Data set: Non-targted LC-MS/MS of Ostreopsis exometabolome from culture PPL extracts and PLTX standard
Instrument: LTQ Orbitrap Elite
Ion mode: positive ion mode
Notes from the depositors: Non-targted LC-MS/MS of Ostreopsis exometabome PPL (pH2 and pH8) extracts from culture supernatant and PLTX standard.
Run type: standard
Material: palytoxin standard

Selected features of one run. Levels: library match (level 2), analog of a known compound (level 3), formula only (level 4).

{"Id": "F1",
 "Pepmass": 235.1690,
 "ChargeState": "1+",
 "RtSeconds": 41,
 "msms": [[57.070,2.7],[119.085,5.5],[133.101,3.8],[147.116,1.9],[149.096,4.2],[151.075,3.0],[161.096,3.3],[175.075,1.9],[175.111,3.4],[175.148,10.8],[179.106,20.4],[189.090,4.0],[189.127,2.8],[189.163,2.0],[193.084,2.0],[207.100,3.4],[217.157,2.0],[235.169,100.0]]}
Ion formula C15H23O2+; adduct and structure open.
Annotated peaks: m/z 57.070 C4H9+; m/z 119.085 C9H11+; m/z 133.101 C10H13+; m/z 147.116 C11H15+; m/z 149.096 C10H13O+; m/z 151.075 C9H11O2+; m/z 161.096 C11H13O+; m/z 175.111 C12H15O+; m/z 175.148 C13H19+; m/z 179.106 C11H15O2+; m/z 189.127 C13H17O+; m/z 189.163 C14H21+; m/z 217.157 C15H21O+; m/z 235.169 C15H23O2+ (precursor)

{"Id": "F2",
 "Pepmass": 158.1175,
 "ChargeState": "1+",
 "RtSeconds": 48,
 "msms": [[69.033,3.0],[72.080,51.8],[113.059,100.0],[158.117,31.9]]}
Likely formula C8H15NO2 ([M+H]+, ion C8H16NO2+).
Candidates for C8H15NO2 [M+H]+, with the chance of each: 2-(Dimethylamino)ethyl methacrylate, C=C(C)C(=O)OCCN(C)C: 32%; other: 68%
Annotated peaks: m/z 72.080 C4H10N+; m/z 113.059 C6H9O2+; m/z 158.117 C8H16NO2+ (precursor)

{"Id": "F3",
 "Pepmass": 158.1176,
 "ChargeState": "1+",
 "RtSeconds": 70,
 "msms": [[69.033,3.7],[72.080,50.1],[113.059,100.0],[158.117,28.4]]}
Likely formula C8H15NO2 ([M+H]+, ion C8H16NO2+).
Candidates for C8H15NO2 [M+H]+, with the chance of each: 2-(Dimethylamino)ethyl methacrylate, C=C(C)C(=O)OCCN(C)C: 32%; other: 68%
Annotated peaks: m/z 72.080 C4H10N+; m/z 113.059 C6H9O2+; m/z 158.117 C8H16NO2+ (precursor)

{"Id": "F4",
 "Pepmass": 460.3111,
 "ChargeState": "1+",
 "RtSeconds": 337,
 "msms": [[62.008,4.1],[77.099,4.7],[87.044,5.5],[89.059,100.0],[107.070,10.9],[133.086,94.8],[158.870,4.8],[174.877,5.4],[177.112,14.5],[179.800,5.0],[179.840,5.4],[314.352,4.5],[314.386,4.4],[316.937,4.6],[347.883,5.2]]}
Likely formula C20H42O10 ([M+NH4]+, ion C20H46NO10+).
Candidates for C20H42O10 [M+NH4]+, with the chance of each: OCCOCCOCCOCCOCCCCOCCOCCOCCOCCO: 48%; PEG-10EO, CCOCCOCCOCCOCCOCCOCCOCCOCCOCCO: 8%; other: 44%
Annotated peaks: m/z 87.044 C4H7O2+; m/z 89.059 C4H9O2+; m/z 107.070 C4H11O3+; m/z 133.086 C6H13O3+; m/z 177.112 C8H17O4+

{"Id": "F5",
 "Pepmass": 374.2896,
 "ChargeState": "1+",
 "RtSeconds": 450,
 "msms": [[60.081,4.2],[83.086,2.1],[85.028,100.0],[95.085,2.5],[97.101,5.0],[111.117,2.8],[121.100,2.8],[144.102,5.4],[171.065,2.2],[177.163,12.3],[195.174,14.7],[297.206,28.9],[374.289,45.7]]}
Fragments are those of a acylcarnitine. Mass fits CAR 13:0;O, C20H39NO5, as [M+H]+.
Annotated peaks: m/z 60.081 C3H10N+; m/z 85.028 C4H5O2+; m/z 97.101 C7H13+; m/z 144.102 C7H14NO2+; m/z 177.163 C13H21+; m/z 195.174 C13H23O+; m/z 297.206 C17H29O4+; m/z 374.289 C20H40NO5+ (precursor)

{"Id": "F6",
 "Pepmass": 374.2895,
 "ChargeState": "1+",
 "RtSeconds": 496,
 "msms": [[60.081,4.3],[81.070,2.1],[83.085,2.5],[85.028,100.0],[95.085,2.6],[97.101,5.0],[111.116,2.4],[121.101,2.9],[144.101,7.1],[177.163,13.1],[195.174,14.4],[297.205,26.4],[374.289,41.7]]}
acylcarnitine; CAR 13:0;O; C20H39NO5; [M+H]+. The places of the oxygens and of any double bond are not determined.
Annotated peaks: m/z 60.081 C3H10N+; m/z 85.028 C4H5O2+; m/z 97.101 C7H13+; m/z 144.101 C7H14NO2+; m/z 177.163 C13H21+; m/z 195.174 C13H23O+; m/z 297.205 C17H29O4+; m/z 374.289 C20H40NO5+ (precursor)

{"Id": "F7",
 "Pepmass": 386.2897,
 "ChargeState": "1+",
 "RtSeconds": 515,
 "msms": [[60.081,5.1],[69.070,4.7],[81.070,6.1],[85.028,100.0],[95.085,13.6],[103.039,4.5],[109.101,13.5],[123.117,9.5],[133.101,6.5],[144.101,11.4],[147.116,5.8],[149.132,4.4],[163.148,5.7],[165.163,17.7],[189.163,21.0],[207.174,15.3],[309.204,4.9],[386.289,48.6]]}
acylcarnitine; CAR 14:1;O; C21H39NO5; [M+H]+. The places of the oxygens and of any double bond are not determined.
Annotated peaks: m/z 60.081 C3H10N+; m/z 69.070 C5H9+; m/z 81.070 C6H9+; m/z 85.028 C4H5O2+; m/z 95.085 C7H11+; m/z 103.039 C4H7O3+; m/z 109.101 C8H13+; m/z 123.117 C9H15+; m/z 133.101 C10H13+; m/z 144.101 C7H14NO2+; m/z 147.116 C11H15+; m/z 149.132 C11H17+; m/z 163.148 C12H19+; m/z 165.163 C12H21+; m/z 189.163 C14H21+; m/z 207.174 C14H23O+; m/z 309.204 C18H29O4+; m/z 386.289 C21H40NO5+ (precursor)

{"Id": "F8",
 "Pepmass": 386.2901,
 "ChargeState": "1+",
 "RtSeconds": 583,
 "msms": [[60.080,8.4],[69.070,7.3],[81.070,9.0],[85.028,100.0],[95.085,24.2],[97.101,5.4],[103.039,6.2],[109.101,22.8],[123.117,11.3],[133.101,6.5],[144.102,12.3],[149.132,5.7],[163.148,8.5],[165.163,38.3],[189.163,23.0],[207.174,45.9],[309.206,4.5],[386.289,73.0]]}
Lipid: CAR 14:1;O (C21H39NO5, [M+H]+). The places of the oxygens and of any double bond are not determined.
Annotated peaks: m/z 60.080 C3H10N+; m/z 69.070 C5H9+; m/z 81.070 C6H9+; m/z 85.028 C4H5O2+; m/z 95.085 C7H11+; m/z 97.101 C7H13+; m/z 103.039 C4H7O3+; m/z 109.101 C8H13+; m/z 123.117 C9H15+; m/z 133.101 C10H13+; m/z 144.102 C7H14NO2+; m/z 149.132 C11H17+; m/z 163.148 C12H19+; m/z 165.163 C12H21+; m/z 189.163 C14H21+; m/z 207.174 C14H23O+; m/z 309.206 C18H29O4+; m/z 386.289 C21H40NO5+ (precursor)

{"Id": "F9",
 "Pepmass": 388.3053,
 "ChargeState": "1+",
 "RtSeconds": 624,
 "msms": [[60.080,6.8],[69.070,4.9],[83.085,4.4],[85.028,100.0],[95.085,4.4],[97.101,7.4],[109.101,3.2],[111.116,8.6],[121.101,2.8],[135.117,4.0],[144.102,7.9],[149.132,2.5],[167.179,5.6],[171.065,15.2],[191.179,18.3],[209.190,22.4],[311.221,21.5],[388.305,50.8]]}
Lipid: CAR 14:0;O (C21H41NO5, [M+H]+). The places of the oxygens and of any double bond are not determined.
Annotated peaks: m/z 60.080 C3H10N+; m/z 69.070 C5H9+; m/z 83.085 C6H11+; m/z 85.028 C4H5O2+; m/z 95.085 C7H11+; m/z 97.101 C7H13+; m/z 111.116 C8H15+; m/z 135.117 C10H15+; m/z 144.102 C7H14NO2+; m/z 167.179 C12H23+; m/z 171.065 C8H11O4+; m/z 191.179 C14H23+; m/z 209.190 C14H25O+; m/z 311.221 C18H31O4+; m/z 388.305 C21H42NO5+ (precursor)

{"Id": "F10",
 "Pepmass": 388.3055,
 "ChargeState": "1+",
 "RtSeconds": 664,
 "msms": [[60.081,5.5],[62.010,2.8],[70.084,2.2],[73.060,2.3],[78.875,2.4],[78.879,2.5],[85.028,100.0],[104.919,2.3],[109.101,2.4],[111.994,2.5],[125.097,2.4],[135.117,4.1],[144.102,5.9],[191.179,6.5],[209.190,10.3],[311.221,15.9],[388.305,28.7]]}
[M+H]+ of CAR 14:0;O, C21H41NO5 (rule-based lipid annotation). The places of the oxygens and of any double bond are not determined.
Annotated peaks: m/z 60.081 C3H10N+; m/z 85.028 C4H5O2+; m/z 135.117 C10H15+; m/z 144.102 C7H14NO2+; m/z 191.179 C14H23+; m/z 209.190 C14H25O+; m/z 311.221 C18H31O4+; m/z 388.305 C21H42NO5+ (precursor)

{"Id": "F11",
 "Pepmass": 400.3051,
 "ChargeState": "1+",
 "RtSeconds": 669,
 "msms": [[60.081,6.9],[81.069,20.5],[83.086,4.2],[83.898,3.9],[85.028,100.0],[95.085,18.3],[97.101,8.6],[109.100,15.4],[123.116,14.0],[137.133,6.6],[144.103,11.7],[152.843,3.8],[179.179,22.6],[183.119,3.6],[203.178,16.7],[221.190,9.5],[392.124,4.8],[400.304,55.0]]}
Fragments are those of a acylcarnitine. Mass fits CAR 15:1;O, C22H41NO5, as [M+H]+.
Annotated peaks: m/z 60.081 C3H10N+; m/z 81.069 C6H9+; m/z 83.086 C6H11+; m/z 85.028 C4H5O2+; m/z 95.085 C7H11+; m/z 97.101 C7H13+; m/z 109.100 C8H13+; m/z 123.116 C9H15+; m/z 137.133 C10H17+; m/z 179.179 C13H23+; m/z 221.190 C15H25O+; m/z 400.304 C22H42NO5+ (precursor)

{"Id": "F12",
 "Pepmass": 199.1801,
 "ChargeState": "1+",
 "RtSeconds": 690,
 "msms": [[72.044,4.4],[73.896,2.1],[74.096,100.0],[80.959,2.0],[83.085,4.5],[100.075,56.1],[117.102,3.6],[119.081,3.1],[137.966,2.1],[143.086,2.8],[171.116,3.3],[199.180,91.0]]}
Likely formula C11H22N2O ([M+H]+, ion C11H23N2O+).
Candidates for C11H22N2O [M+H]+, with the chance of each: 3-cyclohexyl-1,1-diethylurea, CCN(CC)C(=O)NC1CCCCC1: 20%; other: 80%
Annotated peaks: m/z 72.044 C3H6NO+; m/z 74.096 C4H12N+; m/z 83.085 C6H11+; m/z 100.075 C5H10NO+; m/z 199.180 C11H23N2O+ (precursor)

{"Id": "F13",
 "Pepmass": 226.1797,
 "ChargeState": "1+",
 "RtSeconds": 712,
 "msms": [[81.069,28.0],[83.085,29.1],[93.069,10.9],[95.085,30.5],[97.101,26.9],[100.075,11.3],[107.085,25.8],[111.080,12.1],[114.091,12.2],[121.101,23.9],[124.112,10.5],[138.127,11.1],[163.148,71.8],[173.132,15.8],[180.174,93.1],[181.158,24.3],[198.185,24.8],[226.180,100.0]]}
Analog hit: Brassylic acid | O=C(O)CCCCCCCCCCCC(=O)O | [M+H-H2O]+ | delta -0.9840 | +HN -O. 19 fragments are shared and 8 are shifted. That gives C13H24NO2+. The formula is firmer than the structure.
Annotated peaks: m/z 81.069 C6H9+; m/z 83.085 C6H11+; m/z 93.069 C7H9+; m/z 95.085 C7H11+; m/z 97.101 C7H13+; m/z 100.075 C5H10NO+; m/z 107.085 C8H11+; m/z 111.080 C7H11O+; m/z 114.091 C6H12NO+; m/z 121.101 C9H13+; m/z 124.112 C8H14N+; m/z 138.127 C9H16N+; m/z 163.148 C12H19+; m/z 173.132 C13H17+; m/z 180.174 C12H22N+; m/z 181.158 C12H21O+; m/z 226.180 C13H24NO2+ (precursor)

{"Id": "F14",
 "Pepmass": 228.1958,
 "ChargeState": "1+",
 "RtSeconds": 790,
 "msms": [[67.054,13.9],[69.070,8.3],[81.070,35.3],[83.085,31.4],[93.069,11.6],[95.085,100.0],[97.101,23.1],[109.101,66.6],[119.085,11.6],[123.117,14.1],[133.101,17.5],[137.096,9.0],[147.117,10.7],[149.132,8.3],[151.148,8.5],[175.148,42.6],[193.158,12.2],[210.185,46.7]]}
Ion formula C13H26NO2+; adduct and structure open. Likely class: Fatty Acyls.
Annotated peaks: m/z 67.054 C5H7+; m/z 69.070 C5H9+; m/z 81.070 C6H9+; m/z 83.085 C6H11+; m/z 93.069 C7H9+; m/z 95.085 C7H11+; m/z 97.101 C7H13+; m/z 109.101 C8H13+; m/z 119.085 C9H11+; m/z 123.117 C9H15+; m/z 133.101 C10H13+; m/z 147.117 C11H15+; m/z 149.132 C11H17+; m/z 151.148 C11H19+; m/z 175.148 C13H19+; m/z 193.158 C13H21O+; m/z 210.185 C13H24NO+

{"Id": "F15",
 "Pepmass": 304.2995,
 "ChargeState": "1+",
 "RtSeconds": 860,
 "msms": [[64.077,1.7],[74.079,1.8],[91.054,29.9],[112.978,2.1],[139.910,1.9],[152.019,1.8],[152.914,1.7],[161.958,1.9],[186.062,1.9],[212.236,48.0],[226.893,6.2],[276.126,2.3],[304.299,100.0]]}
Ion formula C21H38N+; adduct and structure open. Likely class: Benzene and substituted derivatives.
Annotated peaks: m/z 91.054 C7H7+; m/z 212.236 C14H30N+; m/z 304.299 C21H38N+ (precursor)

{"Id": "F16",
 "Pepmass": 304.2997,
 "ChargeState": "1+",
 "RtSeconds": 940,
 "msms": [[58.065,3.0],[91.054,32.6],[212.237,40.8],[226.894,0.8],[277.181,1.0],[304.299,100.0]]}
Ion formula C21H38N+; adduct and structure open.
Annotated peaks: m/z 58.065 C3H8N+; m/z 91.054 C7H7+; m/z 212.237 C14H30N+; m/z 304.299 C21H38N+ (precursor)

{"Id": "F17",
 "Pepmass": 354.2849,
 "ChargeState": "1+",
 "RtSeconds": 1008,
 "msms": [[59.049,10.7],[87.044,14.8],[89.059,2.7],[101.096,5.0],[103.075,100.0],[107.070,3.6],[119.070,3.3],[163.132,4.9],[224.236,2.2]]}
Likely formula C17H36O6 ([M+NH4]+, ion C17H40NO6+).
Candidates for C17H36O6 [M+NH4]+, with the chance of each: CCCCOCCOCCOCOCCOCCOCCCC: 42%; other: 58%
Annotated peaks: m/z 59.049 C3H7O+; m/z 87.044 C4H7O2+; m/z 101.096 C6H13O+; m/z 103.075 C5H11O2+; m/z 163.132 C8H19O3+

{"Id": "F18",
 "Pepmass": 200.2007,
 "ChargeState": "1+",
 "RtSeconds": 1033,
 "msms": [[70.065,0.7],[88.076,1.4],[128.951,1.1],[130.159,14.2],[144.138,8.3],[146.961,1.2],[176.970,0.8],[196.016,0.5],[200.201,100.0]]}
Likely formula C12H25NO ([M+H]+, ion C12H26NO+).
Candidates for C12H25NO [M+H]+, with the chance of each: N,N-dibutylbutanamide, CCCCN(CCCC)C(=O)CCC: 28%; N,N-dibutyl-2-methylpropanamide, CCCCN(CCCC)C(=O)C(C)C: 14%; other: 58%
Annotated peaks: m/z 70.065 C4H8N+; m/z 88.076 C4H10NO+; m/z 130.159 C8H20N+; m/z 144.138 C8H18NO+; m/z 200.201 C12H26NO+ (precursor)

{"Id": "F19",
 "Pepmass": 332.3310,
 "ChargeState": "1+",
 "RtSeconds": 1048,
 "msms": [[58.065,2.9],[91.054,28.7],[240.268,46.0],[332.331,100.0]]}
[M]+ of C23H42N: Benzyl-dimethyl-tetradecylammonium, CCCCCCCCCCCCCC[N+](C)(C)Cc1ccccc1, or an isomer much like it. Likely class: Benzene and substituted derivatives.
Candidates for C23H42N [M]+, with the chance of each: Benzyl-dimethyl-tetradecylammonium, CCCCCCCCCCCCCC[N+](C)(C)Cc1ccccc1: 97%; other: 3%
Annotated peaks: m/z 58.065 C3H8N+; m/z 91.054 C7H7+; m/z 240.268 C16H34N+; m/z 332.331 C23H42N+ (precursor)

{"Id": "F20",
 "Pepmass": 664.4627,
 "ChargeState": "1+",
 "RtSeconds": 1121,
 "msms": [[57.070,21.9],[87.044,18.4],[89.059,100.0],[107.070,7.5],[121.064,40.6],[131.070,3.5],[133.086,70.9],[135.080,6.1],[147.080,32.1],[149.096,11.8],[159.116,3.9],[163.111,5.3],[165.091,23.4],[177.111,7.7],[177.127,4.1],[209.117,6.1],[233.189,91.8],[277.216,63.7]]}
Likely formula C34H62O11 ([M+NH4]+, ion C34H66NO11+).
Candidates for C34H62O11 [M+NH4]+, with the chance of each: Oxtoxynol-10, CC(C)(C)CC(C)(C)c1ccc(OCCOCCOCCOCCOCCOCCOCCOCCOCCOCCO)cc1: 48%; CCCCCCCCc1ccc(OCCOCCOCCOCCOCCOCCOCCOCCOCCOCCO)cc1: 10%; other: 42%
Annotated peaks: m/z 57.070 C4H9+; m/z 87.044 C4H7O2+; m/z 89.059 C4H9O2+; m/z 107.070 C4H11O3+; m/z 121.064 C8H9O+; m/z 133.086 C6H13O3+; m/z 135.080 C9H11O+; m/z 147.080 C10H11O+; m/z 149.096 C10H13O+; m/z 163.111 C11H15O+; m/z 165.091 C10H13O2+; m/z 177.111 C8H17O4+; m/z 177.127 C12H17O+; m/z 209.117 C12H17O3+; m/z 233.189 C16H25O+; m/z 277.216 C18H29O2+

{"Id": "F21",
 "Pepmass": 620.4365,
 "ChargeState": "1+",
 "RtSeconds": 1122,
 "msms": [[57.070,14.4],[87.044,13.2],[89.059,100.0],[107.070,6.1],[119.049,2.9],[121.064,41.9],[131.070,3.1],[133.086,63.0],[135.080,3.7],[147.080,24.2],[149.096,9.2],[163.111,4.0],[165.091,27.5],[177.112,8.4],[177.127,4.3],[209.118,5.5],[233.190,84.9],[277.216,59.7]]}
Level 3: related to the [M+NH4]+ ion of Nonoxynol-9, CCCCCCCCCc1ccc(OCCOCCOCCOCCOCCOCCOCCOCCOCCO)cc1, with -CH2 (-14.0157 Da). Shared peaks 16, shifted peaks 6. Ion C32H62NO10+, neutral C32H58O10. Probably one CH2 fewer (demethylated form or lower homolog); the site is not known. The link is tentative.
Annotated peaks: m/z 57.070 C4H9+; m/z 87.044 C4H7O2+; m/z 89.059 C4H9O2+; m/z 107.070 C4H11O3+; m/z 119.049 C8H7O+; m/z 121.064 C8H9O+; m/z 131.070 C6H11O3+; m/z 133.086 C6H13O3+; m/z 135.080 C9H11O+; m/z 147.080 C10H11O+; m/z 149.096 C10H13O+; m/z 163.111 C11H15O+; m/z 165.091 C10H13O2+; m/z 177.112 C8H17O4+; m/z 209.118 C12H17O3+; m/z 233.190 C16H25O+; m/z 277.216 C18H29O2+

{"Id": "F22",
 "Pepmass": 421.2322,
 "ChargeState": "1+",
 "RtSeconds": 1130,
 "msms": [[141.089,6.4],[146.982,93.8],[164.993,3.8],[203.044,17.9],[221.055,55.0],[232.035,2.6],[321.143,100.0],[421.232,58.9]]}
Likely formula C18H39O7P ([M+Na]+, ion C18H39NaO7P+).
Candidates for C18H39O7P [M+Na]+, with the chance of each: Tri(butoxyethyl)phosphate, CCCCOCCOP(=O)(OCCOCCCC)OCCOCCCC: 17%; other: 83%
Annotated peaks: m/z 141.089 C6H14NaO2+; m/z 146.982 C2H5NaO4P+; m/z 203.044 C6H13NaO4P+; m/z 221.055 C6H15NaO5P+; m/z 321.143 C12H27NaO6P+; m/z 421.232 C18H39NaO7P+ (precursor)

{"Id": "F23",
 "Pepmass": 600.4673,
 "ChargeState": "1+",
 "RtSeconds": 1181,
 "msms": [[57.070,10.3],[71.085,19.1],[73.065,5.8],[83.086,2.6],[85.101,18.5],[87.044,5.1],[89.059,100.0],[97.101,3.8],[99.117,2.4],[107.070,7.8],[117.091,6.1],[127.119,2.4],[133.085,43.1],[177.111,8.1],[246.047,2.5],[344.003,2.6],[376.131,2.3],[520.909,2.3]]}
Formula C30H62O10, ion [M+NH4]+. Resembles Polidocanol (CCCCCCCCCCCCOCCOCCOCCOCCOCCOCCOCCOCCOCCO) but not peak for peak; possibly an isomer. Branching and double-bond position are not determined by this spectrum.
Annotated peaks: m/z 57.070 C4H9+; m/z 71.085 C5H11+; m/z 73.065 C4H9O+; m/z 85.101 C6H13+; m/z 89.059 C4H9O2+; m/z 117.091 C6H13O2+; m/z 133.085 C6H13O3+; m/z 177.111 C8H17O4+

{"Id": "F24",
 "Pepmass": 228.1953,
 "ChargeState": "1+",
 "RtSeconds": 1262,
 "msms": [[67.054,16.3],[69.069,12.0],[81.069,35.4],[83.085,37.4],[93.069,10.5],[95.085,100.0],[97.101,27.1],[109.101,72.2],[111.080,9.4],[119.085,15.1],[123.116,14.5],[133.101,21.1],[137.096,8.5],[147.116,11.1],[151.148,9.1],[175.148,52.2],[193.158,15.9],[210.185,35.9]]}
Ion formula C13H26NO2+; adduct and structure open. Likely class: Fatty Acyls.
Annotated peaks: m/z 67.054 C5H7+; m/z 69.069 C5H9+; m/z 81.069 C6H9+; m/z 83.085 C6H11+; m/z 93.069 C7H9+; m/z 95.085 C7H11+; m/z 97.101 C7H13+; m/z 109.101 C8H13+; m/z 111.080 C7H11O+; m/z 119.085 C9H11+; m/z 123.116 C9H15+; m/z 133.101 C10H13+; m/z 147.116 C11H15+; m/z 151.148 C11H19+; m/z 175.148 C13H19+; m/z 193.158 C13H21O+; m/z 210.185 C13H24NO+

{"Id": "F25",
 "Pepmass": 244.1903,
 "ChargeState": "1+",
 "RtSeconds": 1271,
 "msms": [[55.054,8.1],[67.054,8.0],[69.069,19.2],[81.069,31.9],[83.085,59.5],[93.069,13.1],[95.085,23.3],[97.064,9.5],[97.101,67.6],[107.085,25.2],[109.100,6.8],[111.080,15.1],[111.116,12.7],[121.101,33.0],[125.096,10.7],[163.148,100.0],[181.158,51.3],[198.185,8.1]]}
Ion formula C13H26NO3+; adduct and structure open.
Annotated peaks: m/z 55.054 C4H7+; m/z 67.054 C5H7+; m/z 69.069 C5H9+; m/z 81.069 C6H9+; m/z 83.085 C6H11+; m/z 93.069 C7H9+; m/z 95.085 C7H11+; m/z 97.064 C6H9O+; m/z 97.101 C7H13+; m/z 107.085 C8H11+; m/z 109.100 C8H13+; m/z 111.080 C7H11O+; m/z 111.116 C8H15+; m/z 121.101 C9H13+; m/z 125.096 C8H13O+; m/z 163.148 C12H19+; m/z 181.158 C12H21O+; m/z 198.185 C12H24NO+

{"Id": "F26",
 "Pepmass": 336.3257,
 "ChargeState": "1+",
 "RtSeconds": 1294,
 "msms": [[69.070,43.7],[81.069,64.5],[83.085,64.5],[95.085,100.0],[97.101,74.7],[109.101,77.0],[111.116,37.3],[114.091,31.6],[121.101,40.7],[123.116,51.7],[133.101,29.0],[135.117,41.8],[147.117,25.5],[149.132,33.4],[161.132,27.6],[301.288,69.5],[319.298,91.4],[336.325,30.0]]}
Likely formula C22H41NO ([M+H]+, ion C22H42NO+).
Annotated peaks: m/z 69.070 C5H9+; m/z 81.069 C6H9+; m/z 83.085 C6H11+; m/z 95.085 C7H11+; m/z 97.101 C7H13+; m/z 109.101 C8H13+; m/z 111.116 C8H15+; m/z 114.091 C6H12NO+; m/z 121.101 C9H13+; m/z 123.116 C9H15+; m/z 133.101 C10H13+; m/z 135.117 C10H15+; m/z 147.117 C11H15+; m/z 149.132 C11H17+; m/z 161.132 C12H17+; m/z 301.288 C22H37+; m/z 319.298 C22H39O+; m/z 336.325 C22H42NO+ (precursor)

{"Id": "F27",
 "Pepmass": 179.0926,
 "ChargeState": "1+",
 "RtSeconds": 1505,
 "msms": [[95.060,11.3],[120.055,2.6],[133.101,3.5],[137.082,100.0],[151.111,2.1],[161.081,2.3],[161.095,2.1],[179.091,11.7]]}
Ion formula C8H11N4O+; adduct and structure open.
Annotated peaks: m/z 95.060 C5H7N2+; m/z 137.082 C6H9N4+; m/z 179.091 C8H11N4O+ (precursor)

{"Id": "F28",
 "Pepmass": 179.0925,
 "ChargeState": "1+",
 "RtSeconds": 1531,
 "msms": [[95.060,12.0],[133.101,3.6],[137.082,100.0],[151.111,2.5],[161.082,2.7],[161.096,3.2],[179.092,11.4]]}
Ion formula C8H11N4O+; adduct and structure open.
Annotated peaks: m/z 95.060 C5H7N2+; m/z 137.082 C6H9N4+; m/z 179.092 C8H11N4O+ (precursor)
